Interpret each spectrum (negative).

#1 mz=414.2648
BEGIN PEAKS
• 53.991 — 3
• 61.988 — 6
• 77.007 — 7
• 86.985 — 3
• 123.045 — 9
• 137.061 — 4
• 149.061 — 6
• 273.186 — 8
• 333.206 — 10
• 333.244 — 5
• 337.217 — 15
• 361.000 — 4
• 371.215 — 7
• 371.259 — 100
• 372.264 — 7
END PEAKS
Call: Ion formula probably C25H36NO4-. Energy setting: 27.5.
Peak assignments: 123.045 C7H7O2-; 149.061 C9H9O2-; 273.186 C18H25O2-; 333.206 C20H29O4- (loss of C5H7N); 333.244 C21H33O3- (loss of C4H3NO); 337.217 C23H29O2- (loss of C2H7NO2); 371.259 C24H35O3- (loss of HNCO)

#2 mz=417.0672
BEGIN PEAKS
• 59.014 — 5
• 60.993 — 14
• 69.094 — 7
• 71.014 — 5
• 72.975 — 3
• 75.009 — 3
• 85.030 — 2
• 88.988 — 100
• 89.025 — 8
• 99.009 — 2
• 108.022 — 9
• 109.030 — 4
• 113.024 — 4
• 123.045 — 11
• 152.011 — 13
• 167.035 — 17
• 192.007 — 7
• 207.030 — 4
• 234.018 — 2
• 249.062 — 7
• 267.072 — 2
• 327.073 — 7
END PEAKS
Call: Formula only (level 4): C16H18O13, [M-H]-. Energy setting: 27.5.
Peak assignments: 59.014 C2H3O2-; 60.993 CHO3-; 71.014 C3H3O2-; 88.988 C2HO4-; 89.025 C3H5O3-; 123.045 C7H7O2-; 152.011 C7H4O4-•; 167.035 C8H7O4-; 249.062 C9H13O8-; 327.073 C14H15O9- (loss of C2H2O4)

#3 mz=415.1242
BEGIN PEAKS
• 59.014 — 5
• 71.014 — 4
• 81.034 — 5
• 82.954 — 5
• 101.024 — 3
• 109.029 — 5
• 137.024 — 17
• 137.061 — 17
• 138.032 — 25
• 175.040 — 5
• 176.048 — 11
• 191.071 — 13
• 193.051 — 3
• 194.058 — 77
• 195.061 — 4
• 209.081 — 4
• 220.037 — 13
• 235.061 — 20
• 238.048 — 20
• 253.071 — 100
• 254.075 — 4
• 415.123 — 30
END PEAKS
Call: Ion C18H23O11-, likely [M-H]- of C18H24O11; structure open. Energy setting: 27.5.
Peak assignments: 59.014 C2H3O2-; 71.014 C3H3O2-; 81.034 C5H5O-; 109.029 C6H5O2-; 137.024 C7H5O3-; 137.061 C8H9O2-; 138.032 C7H6O3-•; 175.040 C10H7O3-; 176.048 C10H8O3-•; 191.071 C11H11O3-; 194.058 C10H10O4-•; 209.081 C11H13O4-; 220.037 C11H8O5-•; 235.061 C12H11O5-; 238.048 C11H10O6-•; 253.071 C12H13O6-; 415.123 C18H23O11- precursor

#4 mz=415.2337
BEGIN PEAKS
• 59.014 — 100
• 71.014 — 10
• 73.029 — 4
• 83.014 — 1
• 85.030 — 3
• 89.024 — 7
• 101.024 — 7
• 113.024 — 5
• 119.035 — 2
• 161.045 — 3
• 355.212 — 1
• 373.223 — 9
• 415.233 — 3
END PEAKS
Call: Ion formula C21H35O8-; adduct and structure open. Energy setting: 27.5.
Peak assignments: 59.014 C2H3O2-; 71.014 C3H3O2-; 73.029 C3H5O2-; 89.024 C3H5O3-; 101.024 C4H5O3-; 113.024 C5H5O3-; 373.223 C19H33O7- (loss of C2H2O); 415.233 C21H35O8- precursor

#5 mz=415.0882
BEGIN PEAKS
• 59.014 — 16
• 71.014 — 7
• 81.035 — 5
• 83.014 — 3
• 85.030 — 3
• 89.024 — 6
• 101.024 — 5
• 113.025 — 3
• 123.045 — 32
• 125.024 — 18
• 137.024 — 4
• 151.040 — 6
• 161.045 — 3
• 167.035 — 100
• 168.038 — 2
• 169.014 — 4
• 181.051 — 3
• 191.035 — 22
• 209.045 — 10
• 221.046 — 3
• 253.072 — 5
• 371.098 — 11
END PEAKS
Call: Ion C17H19O12-, likely [M-H]- of C17H20O12; structure open. Class: Organooxygen compounds. Energy setting: 27.5.
Peak assignments: 59.014 C2H3O2-; 71.014 C3H3O2-; 81.035 C5H5O-; 89.024 C3H5O3-; 101.024 C4H5O3-; 123.045 C7H7O2-; 125.024 C6H5O3-; 151.040 C8H7O3-; 167.035 C8H7O4-; 191.035 C10H7O4-; 209.045 C10H9O5-; 253.072 C12H13O6-; 371.098 C16H19O10- (loss of CO2)
Structure candidates for C17H20O12 [M-H]-, most likely first: 9% CC(=O)c1c(O)cc(OC2OC(COC(=O)CC(=O)O)C(O)C(O)C2O)cc1O (in silico); 3% CC(=O)c1c(O)cc(O)cc1OC1OC(COC(=O)CC(=O)O)C(O)C(O)C1O (in silico); 88% something else

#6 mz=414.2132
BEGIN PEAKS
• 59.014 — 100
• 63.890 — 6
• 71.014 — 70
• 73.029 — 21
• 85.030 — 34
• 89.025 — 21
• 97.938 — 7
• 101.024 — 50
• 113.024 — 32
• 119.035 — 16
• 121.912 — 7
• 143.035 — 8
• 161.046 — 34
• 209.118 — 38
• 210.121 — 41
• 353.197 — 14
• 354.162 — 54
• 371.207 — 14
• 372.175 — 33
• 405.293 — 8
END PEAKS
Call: Ion formula C20H32NO8-; adduct and structure open. Energy setting: 27.5.
Peak assignments: 59.014 C2H3O2-; 71.014 C3H3O2-; 73.029 C3H5O2-; 85.030 C4H5O2-; 89.025 C3H5O3-; 101.024 C4H5O3-; 113.024 C5H5O3-; 119.035 C4H7O4-; 143.035 C6H7O4-; 161.046 C6H9O5-; 209.118 C12H17O3-; 353.197 C19H29O6- (loss of CH3NO2); 371.207 C19H31O7- (loss of HNCO)

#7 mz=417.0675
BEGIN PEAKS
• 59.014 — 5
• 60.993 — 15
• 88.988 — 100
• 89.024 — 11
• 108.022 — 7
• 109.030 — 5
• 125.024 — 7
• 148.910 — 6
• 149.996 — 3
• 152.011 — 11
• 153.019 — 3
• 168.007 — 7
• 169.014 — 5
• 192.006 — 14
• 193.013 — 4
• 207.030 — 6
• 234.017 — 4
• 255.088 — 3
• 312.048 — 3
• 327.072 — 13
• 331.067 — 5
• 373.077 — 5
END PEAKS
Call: Ion C16H17O13-; neutral C16H18O13, RDBE 8; structure open. Energy setting: 27.5.
Peak assignments: 59.014 C2H3O2-; 60.993 CHO3-; 88.988 C2HO4-; 89.024 C3H5O3-; 109.030 C6H5O2-; 125.024 C6H5O3-; 152.011 C7H4O4-•; 169.014 C7H5O5-; 207.030 C10H7O5-; 327.072 C14H15O9- (loss of C2H2O4); 331.067 C13H15O10- (loss of C3H2O3); 373.077 C15H17O11- (loss of CO2)

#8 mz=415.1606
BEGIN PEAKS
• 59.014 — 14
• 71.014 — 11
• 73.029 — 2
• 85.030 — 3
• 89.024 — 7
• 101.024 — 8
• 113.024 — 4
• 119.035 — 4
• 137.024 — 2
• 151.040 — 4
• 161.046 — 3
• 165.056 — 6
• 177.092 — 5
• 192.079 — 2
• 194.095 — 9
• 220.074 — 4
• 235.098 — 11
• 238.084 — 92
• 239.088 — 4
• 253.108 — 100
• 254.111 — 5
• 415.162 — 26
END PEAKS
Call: Ion C19H27O10-, likely [M-H]- of C19H28O10; structure open. Energy setting: 27.5.
Peak assignments: 59.014 C2H3O2-; 71.014 C3H3O2-; 89.024 C3H5O3-; 101.024 C4H5O3-; 113.024 C5H5O3-; 119.035 C4H7O4-; 151.040 C8H7O3-; 165.056 C9H9O3-; 177.092 C11H13O2-; 235.098 C13H15O4-; 238.084 C12H14O5-•; 253.108 C13H17O5-; 415.162 C19H27O10- precursor

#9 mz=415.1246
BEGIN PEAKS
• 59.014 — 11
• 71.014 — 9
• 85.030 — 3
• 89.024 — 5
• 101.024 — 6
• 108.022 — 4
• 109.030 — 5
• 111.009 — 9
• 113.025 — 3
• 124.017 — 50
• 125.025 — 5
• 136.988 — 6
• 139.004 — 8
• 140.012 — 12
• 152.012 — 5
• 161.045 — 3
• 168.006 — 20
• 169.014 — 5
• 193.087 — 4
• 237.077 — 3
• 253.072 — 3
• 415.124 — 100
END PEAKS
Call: Ion C18H23O11-, likely [M-H]- of C18H24O11; structure open. Energy setting: 27.5.
Peak assignments: 59.014 C2H3O2-; 71.014 C3H3O2-; 85.030 C4H5O2-; 89.024 C3H5O3-; 101.024 C4H5O3-; 109.030 C6H5O2-; 111.009 C5H3O3-; 113.025 C5H5O3-; 124.017 C6H4O3-•; 125.025 C6H5O3-; 140.012 C6H4O4-•; 161.045 C6H9O5-; 168.006 C7H4O5-•; 169.014 C7H5O5-; 193.087 C11H13O3-; 237.077 C12H13O5-; 253.072 C12H13O6-; 415.124 C18H23O11- precursor

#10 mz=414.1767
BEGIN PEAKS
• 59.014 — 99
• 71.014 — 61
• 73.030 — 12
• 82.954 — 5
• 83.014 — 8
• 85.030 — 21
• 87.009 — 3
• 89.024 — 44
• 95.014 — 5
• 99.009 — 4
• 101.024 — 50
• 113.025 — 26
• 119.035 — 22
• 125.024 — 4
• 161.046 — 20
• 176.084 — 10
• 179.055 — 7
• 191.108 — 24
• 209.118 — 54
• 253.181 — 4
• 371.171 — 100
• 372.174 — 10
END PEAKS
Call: Ion formula C19H28NO9-; adduct and structure open. Energy setting: 27.5.
Peak assignments: 59.014 C2H3O2-; 71.014 C3H3O2-; 73.030 C3H5O2-; 83.014 C4H3O2-; 85.030 C4H5O2-; 89.024 C3H5O3-; 95.014 C5H3O2-; 99.009 C4H3O3-; 101.024 C4H5O3-; 113.025 C5H5O3-; 119.035 C4H7O4-; 161.046 C6H9O5-; 191.108 C12H15O2-; 209.118 C12H17O3-; 371.171 C18H27O8- (loss of HNCO)

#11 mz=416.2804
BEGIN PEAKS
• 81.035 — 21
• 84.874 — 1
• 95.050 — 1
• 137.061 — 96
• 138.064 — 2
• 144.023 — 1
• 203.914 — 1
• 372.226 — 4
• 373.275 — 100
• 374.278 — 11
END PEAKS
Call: Ion formula probably C25H38NO4-. Energy setting: 27.5.
Peak assignments: 81.035 C5H5O-; 137.061 C8H9O2-; 373.275 C24H37O3- (loss of HNCO)

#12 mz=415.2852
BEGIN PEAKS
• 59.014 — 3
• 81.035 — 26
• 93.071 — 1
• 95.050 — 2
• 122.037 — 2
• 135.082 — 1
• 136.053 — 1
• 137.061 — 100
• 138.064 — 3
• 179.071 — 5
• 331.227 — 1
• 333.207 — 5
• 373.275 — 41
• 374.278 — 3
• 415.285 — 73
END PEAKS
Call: Ion C26H39O4-, likely [M-H]- of C26H40O4; structure open. Energy setting: 27.5.
Peak assignments: 81.035 C5H5O-; 137.061 C8H9O2-; 179.071 C10H11O3-; 333.207 C20H29O4- (loss of C6H10); 373.275 C24H37O3- (loss of C2H2O); 415.285 C26H39O4- precursor

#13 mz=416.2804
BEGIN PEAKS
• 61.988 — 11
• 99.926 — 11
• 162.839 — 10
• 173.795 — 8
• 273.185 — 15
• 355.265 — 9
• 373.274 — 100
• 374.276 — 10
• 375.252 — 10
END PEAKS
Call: Ion formula C25H38NO4-; adduct and structure open. Energy setting: 27.5.
Peak assignments: 273.185 C18H25O2-; 355.265 C24H35O2- (loss of CH3NO2); 373.274 C24H37O3- (loss of HNCO)

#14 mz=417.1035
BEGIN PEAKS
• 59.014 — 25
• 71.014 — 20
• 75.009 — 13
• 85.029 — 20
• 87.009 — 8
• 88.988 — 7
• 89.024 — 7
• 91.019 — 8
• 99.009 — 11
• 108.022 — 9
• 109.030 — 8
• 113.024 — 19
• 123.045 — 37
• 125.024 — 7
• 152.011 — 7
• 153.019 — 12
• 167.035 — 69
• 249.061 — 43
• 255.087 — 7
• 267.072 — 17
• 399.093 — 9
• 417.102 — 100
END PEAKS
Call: Ion formula C17H21O12-; adduct and structure open. Energy setting: 27.5.
Peak assignments: 59.014 C2H3O2-; 71.014 C3H3O2-; 75.009 C2H3O3-; 85.029 C4H5O2-; 87.009 C3H3O3-; 88.988 C2HO4-; 89.024 C3H5O3-; 99.009 C4H3O3-; 108.022 C6H4O2-•; 109.030 C6H5O2-; 113.024 C5H5O3-; 123.045 C7H7O2-; 125.024 C6H5O3-; 152.011 C7H4O4-•; 153.019 C7H5O4-; 167.035 C8H7O4-; 249.061 C9H13O8-; 255.087 C12H15O6-; 267.072 C9H15O9-; 399.093 C17H19O11- (loss of H2O); 417.102 C17H21O12- precursor

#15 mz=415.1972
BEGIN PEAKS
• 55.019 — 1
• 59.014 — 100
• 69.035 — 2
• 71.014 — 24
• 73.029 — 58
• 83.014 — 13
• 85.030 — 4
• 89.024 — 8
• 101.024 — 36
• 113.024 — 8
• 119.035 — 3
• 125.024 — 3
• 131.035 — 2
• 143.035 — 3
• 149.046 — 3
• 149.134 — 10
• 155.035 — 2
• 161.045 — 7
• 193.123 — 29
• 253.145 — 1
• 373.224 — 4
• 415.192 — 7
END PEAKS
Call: Ion C20H31O9-, likely [M-H]- of C20H32O9; structure open. Energy setting: 27.5.
Peak assignments: 59.014 C2H3O2-; 71.014 C3H3O2-; 73.029 C3H5O2-; 83.014 C4H3O2-; 89.024 C3H5O3-; 101.024 C4H5O3-; 113.024 C5H5O3-; 149.134 C11H17-; 161.045 C6H9O5-; 193.123 C12H17O2-

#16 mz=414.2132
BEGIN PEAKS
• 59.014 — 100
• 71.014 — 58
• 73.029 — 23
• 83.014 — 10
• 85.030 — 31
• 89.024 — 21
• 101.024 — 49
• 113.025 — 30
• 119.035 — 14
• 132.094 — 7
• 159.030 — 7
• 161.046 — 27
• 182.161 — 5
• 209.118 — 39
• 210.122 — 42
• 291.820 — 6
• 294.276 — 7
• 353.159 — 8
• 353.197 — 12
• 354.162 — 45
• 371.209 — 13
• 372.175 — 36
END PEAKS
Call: Ion formula C20H32NO8-; adduct and structure open. Energy setting: 27.5.
Peak assignments: 59.014 C2H3O2-; 71.014 C3H3O2-; 73.029 C3H5O2-; 83.014 C4H3O2-; 85.030 C4H5O2-; 89.024 C3H5O3-; 101.024 C4H5O3-; 113.025 C5H5O3-; 119.035 C4H7O4-; 159.030 C6H7O5-; 161.046 C6H9O5-; 209.118 C12H17O3-; 353.197 C19H29O6- (loss of CH3NO2); 371.209 C19H31O7- (loss of HNCO)

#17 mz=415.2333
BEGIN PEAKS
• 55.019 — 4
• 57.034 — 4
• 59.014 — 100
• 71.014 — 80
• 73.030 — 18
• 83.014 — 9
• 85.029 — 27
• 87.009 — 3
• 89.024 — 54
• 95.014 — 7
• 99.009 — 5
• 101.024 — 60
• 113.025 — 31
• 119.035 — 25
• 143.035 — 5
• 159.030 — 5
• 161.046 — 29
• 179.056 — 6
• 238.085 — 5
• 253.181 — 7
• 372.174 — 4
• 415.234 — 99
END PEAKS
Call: Ion C21H35O8-, likely [M-H]- of C21H36O8; structure open. Class: Prenol lipids. Energy setting: 27.5.
Peak assignments: 55.019 C3H3O-; 59.014 C2H3O2-; 71.014 C3H3O2-; 73.030 C3H5O2-; 83.014 C4H3O2-; 85.029 C4H5O2-; 89.024 C3H5O3-; 95.014 C5H3O2-; 99.009 C4H3O3-; 101.024 C4H5O3-; 113.025 C5H5O3-; 119.035 C4H7O4-; 143.035 C6H7O4-; 159.030 C6H7O5-; 161.046 C6H9O5-; 179.056 C6H11O6-; 253.181 C15H25O3-; 415.234 C21H35O8- precursor

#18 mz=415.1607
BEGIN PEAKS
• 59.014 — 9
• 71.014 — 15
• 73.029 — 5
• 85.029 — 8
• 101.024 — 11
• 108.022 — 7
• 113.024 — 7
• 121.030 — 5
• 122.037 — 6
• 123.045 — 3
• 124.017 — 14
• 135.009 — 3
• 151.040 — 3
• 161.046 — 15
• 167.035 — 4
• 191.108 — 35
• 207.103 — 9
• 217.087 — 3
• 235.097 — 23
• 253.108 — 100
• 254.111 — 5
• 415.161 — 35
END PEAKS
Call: Ion C19H27O10-, likely [M-H]- of C19H28O10; structure open. Energy setting: 27.5.
Peak assignments: 59.014 C2H3O2-; 71.014 C3H3O2-; 73.029 C3H5O2-; 85.029 C4H5O2-; 101.024 C4H5O3-; 113.024 C5H5O3-; 121.030 C7H5O2-; 124.017 C6H4O3-•; 161.046 C6H9O5-; 167.035 C8H7O4-; 191.108 C12H15O2-; 207.103 C12H15O3-; 235.097 C13H15O4-; 253.108 C13H17O5-; 415.161 C19H27O10- precursor

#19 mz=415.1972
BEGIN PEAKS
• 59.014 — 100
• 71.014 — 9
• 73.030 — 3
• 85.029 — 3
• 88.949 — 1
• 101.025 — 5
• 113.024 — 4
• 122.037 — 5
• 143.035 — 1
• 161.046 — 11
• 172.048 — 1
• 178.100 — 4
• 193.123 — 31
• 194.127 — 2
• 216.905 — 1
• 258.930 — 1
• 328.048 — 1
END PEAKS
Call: Ion formula C20H31O9-; adduct and structure open. Energy setting: 27.5.
Peak assignments: 59.014 C2H3O2-; 71.014 C3H3O2-; 101.025 C4H5O3-; 161.046 C6H9O5-; 193.123 C12H17O2-

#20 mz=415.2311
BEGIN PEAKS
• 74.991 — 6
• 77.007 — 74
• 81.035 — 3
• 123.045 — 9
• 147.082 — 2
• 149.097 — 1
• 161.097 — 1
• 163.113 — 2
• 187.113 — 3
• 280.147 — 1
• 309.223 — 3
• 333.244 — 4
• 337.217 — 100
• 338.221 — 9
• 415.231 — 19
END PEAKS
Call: Ion formula C25H35O3S-; adduct and structure open. Energy setting: 27.5.
Peak assignments: 74.991 C2H3OS-; 77.007 C2H5OS-; 123.045 C7H7O2-; 337.217 C23H29O2- (loss of C2H6OS); 415.231 C25H35O3S- precursor

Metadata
Organism listed for the study: Ardisia japonica
MS platform: Q Exactive
Title: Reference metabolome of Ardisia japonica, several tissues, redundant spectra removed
